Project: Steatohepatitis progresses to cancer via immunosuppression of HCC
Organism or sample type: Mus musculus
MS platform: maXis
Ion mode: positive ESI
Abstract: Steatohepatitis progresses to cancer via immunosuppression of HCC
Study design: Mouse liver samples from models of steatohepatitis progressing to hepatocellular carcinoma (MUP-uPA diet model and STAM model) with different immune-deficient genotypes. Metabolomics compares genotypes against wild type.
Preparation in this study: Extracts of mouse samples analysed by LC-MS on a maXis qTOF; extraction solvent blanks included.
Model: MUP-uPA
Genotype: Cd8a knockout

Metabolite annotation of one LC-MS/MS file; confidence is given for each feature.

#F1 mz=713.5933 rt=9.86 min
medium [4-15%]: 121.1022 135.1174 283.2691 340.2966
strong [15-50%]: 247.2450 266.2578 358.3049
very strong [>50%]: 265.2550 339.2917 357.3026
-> Ion formula C42H81O8+; adduct and structure open. Likely class: Glycerolipids. Confidence 0.99.
Fragment ions: m/z 121.1022 C9H13+; m/z 135.1174 C10H15+; m/z 247.2450 C18H31+; m/z 265.2550 C18H33O+; m/z 339.2917 C21H39O3+; m/z 357.3026 C21H41O4+

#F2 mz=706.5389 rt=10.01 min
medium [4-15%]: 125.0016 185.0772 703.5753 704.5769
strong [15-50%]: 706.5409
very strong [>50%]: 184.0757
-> [M+H]+ of PC 30:0, C38H76NO8P (rule-based lipid annotation).
Fragment ions: m/z 125.0016 C2H6O4P+; m/z 706.5409 C38H77NO8P+ (precursor)

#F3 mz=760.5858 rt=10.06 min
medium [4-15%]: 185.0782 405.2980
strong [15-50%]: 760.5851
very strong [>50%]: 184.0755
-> phosphatidylcholine; PC 34:1; C42H82NO8P; [M+H]+.

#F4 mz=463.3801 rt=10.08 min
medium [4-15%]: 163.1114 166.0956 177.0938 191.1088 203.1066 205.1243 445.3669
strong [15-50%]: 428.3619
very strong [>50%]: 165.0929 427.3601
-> Ion formula C29H51O4+; adduct and structure open. Likely class: Prenol lipids. Confidence 1.00.
Fragment ions: m/z 163.1114 C11H15O+; m/z 165.0929 C10H13O2+; m/z 177.0938 C11H13O2+; m/z 191.1088 C12H15O2+; m/z 203.1066 C13H15O2+; m/z 205.1243 C13H17O2+; m/z 427.3601 C29H47O2+ (2 H2O lost); m/z 445.3669 C29H49O3+ (H2O lost)

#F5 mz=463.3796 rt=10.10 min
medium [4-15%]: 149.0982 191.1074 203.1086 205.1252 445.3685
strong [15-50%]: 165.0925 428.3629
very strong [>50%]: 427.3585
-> Ion formula C29H51O4+; adduct and structure open. Confidence 1.00.
Fragment ions: m/z 149.0982 C10H13O+; m/z 165.0925 C10H13O2+; m/z 191.1074 C12H15O2+; m/z 203.1086 C13H15O2+; m/z 205.1252 C13H17O2+; m/z 427.3585 C29H47O2+ (2 H2O lost); m/z 445.3685 C29H49O3+ (H2O lost)

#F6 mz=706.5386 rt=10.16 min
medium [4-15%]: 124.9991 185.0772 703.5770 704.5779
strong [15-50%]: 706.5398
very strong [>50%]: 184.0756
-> Fragments are those of a phosphatidylcholine. Mass fits PC 30:0, C38H76NO8P, as [M+H]+.
Fragment ions: m/z 124.9991 C2H6O4P+; m/z 706.5398 C38H77NO8P+ (precursor)

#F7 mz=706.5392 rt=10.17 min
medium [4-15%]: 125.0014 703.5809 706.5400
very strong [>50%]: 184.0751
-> PC 30:0, C38H76NO8P, [M+H]+; phosphatidylcholine by its class-specific fragments.
Fragment ions: m/z 125.0014 C2H6O4P+; m/z 706.5400 C38H77NO8P+ (precursor)

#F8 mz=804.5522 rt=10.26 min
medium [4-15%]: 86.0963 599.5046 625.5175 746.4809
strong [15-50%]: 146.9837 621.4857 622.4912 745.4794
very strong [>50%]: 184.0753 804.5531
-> Ion formula C44H80NNaO8P+; adduct and structure open. Confidence 0.98.
Fragment ions: m/z 86.0963 C5H12N+; m/z 745.4794 C41H71NaO8P+ (C3H9N lost); m/z 804.5531 C44H80NNaO8P+ (precursor)

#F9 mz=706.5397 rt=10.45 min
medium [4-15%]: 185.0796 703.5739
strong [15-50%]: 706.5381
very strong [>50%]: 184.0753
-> [M+H]+ of PC 30:0, C38H76NO8P (rule-based lipid annotation).

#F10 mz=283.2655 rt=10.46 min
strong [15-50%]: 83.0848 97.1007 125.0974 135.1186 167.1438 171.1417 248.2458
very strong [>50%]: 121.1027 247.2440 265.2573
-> Ion formula C18H35O2+; adduct and structure open. Confidence 1.00.
Fragment ions: m/z 83.0848 C6H11+; m/z 97.1007 C7H13+ (C11H22O2 lost); m/z 121.1027 C9H13+ (C9H22O2 lost); m/z 125.0974 C8H13O+ (C10H22O lost); m/z 135.1186 C10H15+ (C8H20O2 lost); m/z 167.1438 C11H19O+ (C7H16O lost); m/z 247.2440 C18H31+ (2 H2O lost); m/z 265.2573 C18H33O+ (H2O lost)

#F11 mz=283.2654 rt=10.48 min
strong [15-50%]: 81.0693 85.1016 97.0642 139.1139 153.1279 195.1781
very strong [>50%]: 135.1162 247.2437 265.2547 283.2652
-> [M+H]+ of C18H34O2. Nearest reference: FA 18:1; the fit is partial.
Fragment ions: m/z 97.0642 C6H9O+ (C12H26O lost); m/z 135.1162 C10H15+ (C8H20O2 lost); m/z 139.1139 C9H15O+ (C9H20O lost); m/z 153.1279 C10H17O+ (C8H18O lost); m/z 247.2437 C18H31+ (2 H2O lost); m/z 265.2547 C18H33O+ (H2O lost); m/z 283.2652 C18H35O2+ (precursor)

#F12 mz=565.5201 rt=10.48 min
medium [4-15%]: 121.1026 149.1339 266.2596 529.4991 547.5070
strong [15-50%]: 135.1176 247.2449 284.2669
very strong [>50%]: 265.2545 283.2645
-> Ion formula C36H69O4+; adduct and structure open. Confidence 1.00.
Fragment ions: m/z 121.1026 C9H13+; m/z 135.1176 C10H15+; m/z 149.1339 C11H17+; m/z 247.2449 C18H31+; m/z 265.2545 C18H33O+; m/z 283.2645 C18H35O2+; m/z 529.4991 C36H65O2+ (2 H2O lost); m/z 547.5070 C36H67O3+ (H2O lost)
